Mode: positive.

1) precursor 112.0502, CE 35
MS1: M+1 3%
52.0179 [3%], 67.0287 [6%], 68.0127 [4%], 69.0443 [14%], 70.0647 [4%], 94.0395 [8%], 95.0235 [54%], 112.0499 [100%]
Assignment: Cytosine, C4H5N3O, [M+H]+, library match (level 2). SMILES Nc1ccnc(=O)[nH]1. (Organoheterocyclic compounds / Diazines). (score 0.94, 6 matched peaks). Retention time: 7.0 min.
Peak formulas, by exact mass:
- 112.0499 = C4H6N3O+ precursor
- 95.0235 = C4H3N2O+
- 94.0395 = C4H4N3+
- 69.0443 = C3H5N2+
- 68.0127 = C3H2NO+
- 67.0287 = C3H3N2+

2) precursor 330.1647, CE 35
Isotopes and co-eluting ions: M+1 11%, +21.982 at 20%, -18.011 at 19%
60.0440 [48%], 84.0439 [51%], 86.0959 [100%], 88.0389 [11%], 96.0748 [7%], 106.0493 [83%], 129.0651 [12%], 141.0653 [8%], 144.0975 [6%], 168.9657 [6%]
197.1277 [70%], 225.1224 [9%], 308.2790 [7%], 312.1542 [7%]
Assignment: Composition C14H24N3O6+; not identified further. Likely class: Carboxylic acids and derivatives. Retention time: 7.0 min.
Candidates, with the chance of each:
- Glu-Leu-Ser, CC(C)CC(NC(=O)C(N)CCC(=O)O)C(=O)NC(CO)C(=O)O as [M+H-H2O]+ 0.12
- CC(C)CC(NC(=O)C1CCC(=O)N1)C(=O)NC(CO)C(=O)O as [M+H]+ (in silico) 0.07
- Glu-Ile-Ser, CCC(C)C(NC(=O)C(N)CCC(=O)O)C(=O)NC(CO)C(=O)O as [M+H-H2O]+ 0.04
- none of these 0.77
Peak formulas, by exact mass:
- 312.1542 = C14H22N3O5+
- 225.1224 = C11H17N2O3+
- 197.1277 = C10H17N2O2+
- 141.0653 = C6H9N2O2+
- 129.0651 = C5H9N2O2+
- 106.0493 = C3H8NO3+
- 88.0389 = C3H6NO2+
- 86.0959 = C5H12N+
- 84.0439 = C4H6NO+
- 60.0440 = C2H6NO+

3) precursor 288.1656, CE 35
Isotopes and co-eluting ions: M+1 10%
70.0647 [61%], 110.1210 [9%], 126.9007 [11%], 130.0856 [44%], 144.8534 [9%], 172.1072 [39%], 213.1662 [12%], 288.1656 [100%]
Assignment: Ion C11H22N5O4+, likely [M+H]+ of C11H21N5O4; structure open. Likely class: Carboxylic acids and derivatives. Retention time: 7.0 min.
Peak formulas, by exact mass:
- 288.1656 = C11H22N5O4+ precursor
- 172.1072 = C7H14N3O2+
- 130.0856 = C6H12NO2+
- 70.0647 = C4H8N+

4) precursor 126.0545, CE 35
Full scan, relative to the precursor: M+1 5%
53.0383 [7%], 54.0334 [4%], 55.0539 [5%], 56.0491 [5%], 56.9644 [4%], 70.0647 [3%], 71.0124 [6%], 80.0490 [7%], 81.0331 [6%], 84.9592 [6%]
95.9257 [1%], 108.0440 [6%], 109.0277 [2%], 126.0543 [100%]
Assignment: Ion C6H8NO2+, likely [M+H]+ of C6H7NO2; structure open. Retention time: 6.9 min.
Candidates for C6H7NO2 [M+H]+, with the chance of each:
- 2-methyl-4H-1,4-oxazepin-5-one, CC1=CNC(=O)C=CO1 0.05
- 5-hydroxy-2-methyl-3H-pyridin-4-one, CC1=NC=C(O)C(=O)C1 0.04
- 5-hydroxy-6-methyl-3H-pyridin-4-one, CC1=C(O)C(=O)CC=N1 0.03
- none of these 0.88
Peak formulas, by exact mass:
- 126.0543 = C6H8NO2+ precursor
- 109.0277 = C6H5O2+
- 108.0440 = C6H6NO+
- 81.0331 = C5H5O+
- 80.0490 = C5H6N+
- 71.0124 = C3H3O2+
- 70.0647 = C4H8N+
- 56.0491 = C3H6N+
- 55.0539 = C4H7+
- 54.0334 = C3H4N+
- 53.0383 = C4H5+

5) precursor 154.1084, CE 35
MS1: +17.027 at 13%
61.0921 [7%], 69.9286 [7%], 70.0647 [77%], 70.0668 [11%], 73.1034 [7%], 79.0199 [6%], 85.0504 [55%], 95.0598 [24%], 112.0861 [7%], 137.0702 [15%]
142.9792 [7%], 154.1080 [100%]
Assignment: Ion C6H12N5+, likely [M+H]+ of C6H11N5; structure open. Retention time: 7.0 min.
Candidates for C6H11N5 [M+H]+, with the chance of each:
- 6-propyl-1,3,5-triazine-2,4-diamine, CCCc1nc(N)nc(N)n1 0.05
- 6-propan-2-yl-1,3,5-triazine-2,4-diamine, CC(C)c1nc(N)nc(N)n1 0.05
- none of these 0.90
Peak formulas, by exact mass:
- 154.1080 = C6H12N5+ precursor
- 112.0861 = C5H10N3+
- 95.0598 = C5H7N2+
- 70.0647 = C4H8N+

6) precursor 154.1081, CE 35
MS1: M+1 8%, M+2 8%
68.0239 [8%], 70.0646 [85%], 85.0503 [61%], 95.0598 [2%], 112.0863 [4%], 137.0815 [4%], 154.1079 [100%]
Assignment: Ion C6H12N5+, likely [M+H]+ of C6H11N5; structure open. Retention time: 6.8 min.
Candidates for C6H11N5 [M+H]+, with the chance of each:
- 6-propyl-1,3,5-triazine-2,4-diamine, CCCc1nc(N)nc(N)n1 0.06
- 6-propan-2-yl-1,3,5-triazine-2,4-diamine, CC(C)c1nc(N)nc(N)n1 0.05
- none of these 0.89
Peak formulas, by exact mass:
- 154.1079 = C6H12N5+ precursor
- 137.0815 = C6H9N4+
- 112.0863 = C5H10N3+
- 70.0646 = C4H8N+

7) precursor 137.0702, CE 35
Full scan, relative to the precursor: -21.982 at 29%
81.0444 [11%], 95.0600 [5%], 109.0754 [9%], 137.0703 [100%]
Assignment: Composition C7H9N2O+; not identified further. Retention time: 7.0 min.
Peak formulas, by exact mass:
- 137.0703 = C7H9N2O+ precursor
- 109.0754 = C6H9N2+
- 95.0600 = C5H7N2+
- 81.0444 = C4H5N2+

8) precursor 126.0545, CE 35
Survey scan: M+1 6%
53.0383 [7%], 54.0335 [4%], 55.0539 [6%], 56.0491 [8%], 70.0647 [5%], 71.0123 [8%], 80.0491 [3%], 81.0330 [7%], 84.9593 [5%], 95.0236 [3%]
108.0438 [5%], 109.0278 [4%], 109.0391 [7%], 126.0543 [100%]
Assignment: Ion C6H8NO2+, likely [M+H]+ of C6H7NO2; structure open. Retention time: 6.8 min.
Candidates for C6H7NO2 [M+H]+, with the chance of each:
- 2-methyl-4H-1,4-oxazepin-5-one, CC1=CNC(=O)C=CO1 0.06
- Cc1occc(=O)c1N (in silico) 0.04
- Cc1c(N)occc1=O (in silico) 0.03
- none of these 0.87
Peak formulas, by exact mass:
- 126.0543 = C6H8NO2+ precursor
- 109.0278 = C6H5O2+
- 108.0438 = C6H6NO+
- 81.0330 = C5H5O+
- 80.0491 = C5H6N+
- 71.0123 = C3H3O2+
- 70.0647 = C4H8N+
- 56.0491 = C3H6N+
- 55.0539 = C4H7+
- 54.0335 = C3H4N+
- 53.0383 = C4H5+

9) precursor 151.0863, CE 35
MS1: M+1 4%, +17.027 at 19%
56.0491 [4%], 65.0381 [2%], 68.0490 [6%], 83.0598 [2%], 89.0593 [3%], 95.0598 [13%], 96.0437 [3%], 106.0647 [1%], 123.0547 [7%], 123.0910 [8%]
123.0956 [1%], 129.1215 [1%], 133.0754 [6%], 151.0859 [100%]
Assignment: Ion C8H11N2O+, likely [M+H]+ of C8H10N2O; structure open. Retention time: 6.8 min.
Candidates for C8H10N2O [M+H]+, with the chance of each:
- 7,8-Dihydro-3-methylpyrrolo[1,2-a]pyrimidin-2(6H)-one, Cc1cn2c(nc1=O)CCC2 0.13
- none of these 0.87
Peak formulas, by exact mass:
- 151.0859 = C8H11N2O+ precursor
- 133.0754 = C8H9N2+
- 123.0910 = C7H11N2+
- 123.0547 = C6H7N2O+
- 106.0647 = C7H8N+
- 96.0437 = C5H6NO+
- 95.0598 = C5H7N2+
- 83.0598 = C4H7N2+
- 68.0490 = C4H6N+
- 65.0381 = C5H5+
- 56.0491 = C3H6N+

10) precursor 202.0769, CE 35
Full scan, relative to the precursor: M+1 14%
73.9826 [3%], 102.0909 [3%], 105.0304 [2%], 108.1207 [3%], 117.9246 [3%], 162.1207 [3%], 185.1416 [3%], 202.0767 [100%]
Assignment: Unknown. Retention time: 7.0 min.

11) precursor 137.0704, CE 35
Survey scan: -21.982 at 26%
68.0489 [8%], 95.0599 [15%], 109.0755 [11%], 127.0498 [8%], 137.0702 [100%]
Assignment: Composition C7H9N2O+; not identified further. Retention time: 7.0 min.
Peak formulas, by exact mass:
- 137.0702 = C7H9N2O+ precursor
- 109.0755 = C6H9N2+
- 95.0599 = C5H7N2+
- 68.0489 = C4H6N+

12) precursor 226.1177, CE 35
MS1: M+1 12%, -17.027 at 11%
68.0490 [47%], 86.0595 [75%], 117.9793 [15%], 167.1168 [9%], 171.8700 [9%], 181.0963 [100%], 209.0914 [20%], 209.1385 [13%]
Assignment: Ion C10H16N3O3+, likely [M+H]+ of C10H15N3O3; structure open. Likely class: Carboxylic acids and derivatives. Retention time: 7.0 min.
Peak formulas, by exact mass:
- 209.0914 = C10H13N2O3+
- 181.0963 = C9H13N2O2+
- 167.1168 = C9H15N2O+
- 86.0595 = C4H8NO+
- 68.0490 = C4H6N+

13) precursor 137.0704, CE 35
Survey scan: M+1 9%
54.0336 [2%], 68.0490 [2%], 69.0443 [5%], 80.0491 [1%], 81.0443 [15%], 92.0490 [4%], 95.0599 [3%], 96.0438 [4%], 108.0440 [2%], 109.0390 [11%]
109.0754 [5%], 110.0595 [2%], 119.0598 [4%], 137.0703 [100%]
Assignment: Composition C7H9N2O+; not identified further. Retention time: 6.9 min.
Peak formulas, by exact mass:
- 137.0703 = C7H9N2O+ precursor
- 119.0598 = C7H7N2+
- 110.0595 = C6H8NO+
- 109.0754 = C6H9N2+
- 109.0390 = C5H5N2O+
- 108.0440 = C6H6NO+
- 96.0438 = C5H6NO+
- 95.0599 = C5H7N2+
- 92.0490 = C6H6N+
- 81.0443 = C4H5N2+
- 80.0491 = C5H6N+
- 69.0443 = C3H5N2+
- 68.0490 = C4H6N+
- 54.0336 = C3H4N+

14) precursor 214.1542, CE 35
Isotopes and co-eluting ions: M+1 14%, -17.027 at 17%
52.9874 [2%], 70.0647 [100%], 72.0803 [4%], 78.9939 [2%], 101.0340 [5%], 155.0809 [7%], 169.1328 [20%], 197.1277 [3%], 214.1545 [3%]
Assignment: Ion C10H20N3O2+, likely [M+H]+ of C10H19N3O2; structure open. Likely class: Carboxylic acids and derivatives. Retention time: 6.9 min.
Peak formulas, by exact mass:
- 214.1545 = C10H20N3O2+ precursor
- 169.1328 = C9H17N2O+
- 155.0809 = C7H11N2O2+
- 101.0340 = C3H5N2O2+
- 70.0647 = C4H8N+

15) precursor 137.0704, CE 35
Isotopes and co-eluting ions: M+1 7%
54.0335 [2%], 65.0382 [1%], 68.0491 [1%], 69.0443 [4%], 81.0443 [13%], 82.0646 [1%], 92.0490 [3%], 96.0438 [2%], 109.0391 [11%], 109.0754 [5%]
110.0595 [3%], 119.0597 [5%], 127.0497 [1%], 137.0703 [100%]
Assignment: Composition C7H9N2O+; not identified further. Retention time: 6.8 min.
Peak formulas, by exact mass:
- 137.0703 = C7H9N2O+ precursor
- 119.0597 = C7H7N2+
- 110.0595 = C6H8NO+
- 109.0754 = C6H9N2+
- 109.0391 = C5H5N2O+
- 96.0438 = C5H6NO+
- 92.0490 = C6H6N+
- 82.0646 = C5H8N+
- 81.0443 = C4H5N2+
- 69.0443 = C3H5N2+
- 68.0491 = C4H6N+
- 65.0382 = C5H5+
- 54.0335 = C3H4N+

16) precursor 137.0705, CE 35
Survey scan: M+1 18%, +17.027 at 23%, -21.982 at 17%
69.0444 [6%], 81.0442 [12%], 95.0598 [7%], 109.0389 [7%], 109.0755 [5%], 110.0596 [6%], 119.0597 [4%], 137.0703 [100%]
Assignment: Composition C7H9N2O+; not identified further. Retention time: 6.9 min.
Peak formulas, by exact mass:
- 137.0703 = C7H9N2O+ precursor
- 119.0597 = C7H7N2+
- 110.0596 = C6H8NO+
- 109.0755 = C6H9N2+
- 109.0389 = C5H5N2O+
- 95.0598 = C5H7N2+
- 81.0442 = C4H5N2+
- 69.0444 = C3H5N2+

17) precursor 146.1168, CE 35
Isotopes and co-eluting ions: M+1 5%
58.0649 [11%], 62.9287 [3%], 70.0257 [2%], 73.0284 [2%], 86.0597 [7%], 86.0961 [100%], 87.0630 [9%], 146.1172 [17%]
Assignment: Composition C7H16NO2+; not identified further. Likely class: Carboxylic acids and derivatives. Retention time: 7.0 min.
Peak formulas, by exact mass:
- 146.1172 = C7H16NO2+ precursor
- 86.0961 = C5H12N+
- 86.0597 = C4H8NO+
- 58.0649 = C3H8N+

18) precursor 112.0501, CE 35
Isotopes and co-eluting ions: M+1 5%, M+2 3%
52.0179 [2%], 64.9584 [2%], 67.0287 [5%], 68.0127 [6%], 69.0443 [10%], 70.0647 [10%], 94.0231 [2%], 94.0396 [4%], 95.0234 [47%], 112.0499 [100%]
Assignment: Putatively Cytosine (C4H5N3O, [M+H]+): Nc1ccnc(=O)[nH]1. Class: Organoheterocyclic compounds > Diazines. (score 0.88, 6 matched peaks). Retention time: 7.1 min.
Peak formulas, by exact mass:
- 112.0499 = C4H6N3O+ precursor
- 95.0234 = C4H3N2O+
- 94.0396 = C4H4N3+
- 69.0443 = C3H5N2+
- 68.0127 = C3H2NO+
- 67.0287 = C3H3N2+
- 52.0179 = C3H2N+

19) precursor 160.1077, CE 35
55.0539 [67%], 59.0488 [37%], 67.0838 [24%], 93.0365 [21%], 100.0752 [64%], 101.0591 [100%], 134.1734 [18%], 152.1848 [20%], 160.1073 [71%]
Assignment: Ion C6H14N3O2+, likely [M+H]+ of C6H13N3O2; structure open. Retention time: 6.8 min.
Candidates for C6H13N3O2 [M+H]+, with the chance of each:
- delta-guanidinovaleric acid, N=C(N)NCCCCC(=O)O 0.22
- none of these 0.78
Peak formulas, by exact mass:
- 160.1073 = C6H14N3O2+ precursor
- 101.0591 = C5H9O2+
- 100.0752 = C5H10NO+
- 59.0488 = C3H7O+
- 55.0539 = C4H7+

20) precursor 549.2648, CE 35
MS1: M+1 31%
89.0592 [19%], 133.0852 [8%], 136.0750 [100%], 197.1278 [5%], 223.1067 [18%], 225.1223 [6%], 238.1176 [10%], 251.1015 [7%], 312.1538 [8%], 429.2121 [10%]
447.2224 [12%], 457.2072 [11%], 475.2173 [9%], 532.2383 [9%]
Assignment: Ion C25H37N6O8+, likely [M+H]+ of C25H36N6O8; structure open. Likely class: Polypeptides. Retention time: 6.8 min.
Peak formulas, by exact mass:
- 532.2383 = C25H34N5O8+
- 312.1538 = C14H22N3O5+
- 251.1015 = C12H15N2O4+
- 238.1176 = C11H16N3O3+
- 225.1223 = C11H17N2O3+
- 223.1067 = C11H15N2O3+
- 197.1278 = C10H17N2O2+
- 136.0750 = C8H10NO+
- 133.0852 = C6H13O3+
- 89.0592 = C4H9O2+

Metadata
Sample origin: Homo sapiens
Acquired on: Obitrap ID-X Tribrid
Clinical group: deceased body donor
Method: HILIC, positive ESI, metabolomics
Time: 2-10 days (fresh, pre-placement)
Decomposition stage: Fresh
Material: tibial bone
Project: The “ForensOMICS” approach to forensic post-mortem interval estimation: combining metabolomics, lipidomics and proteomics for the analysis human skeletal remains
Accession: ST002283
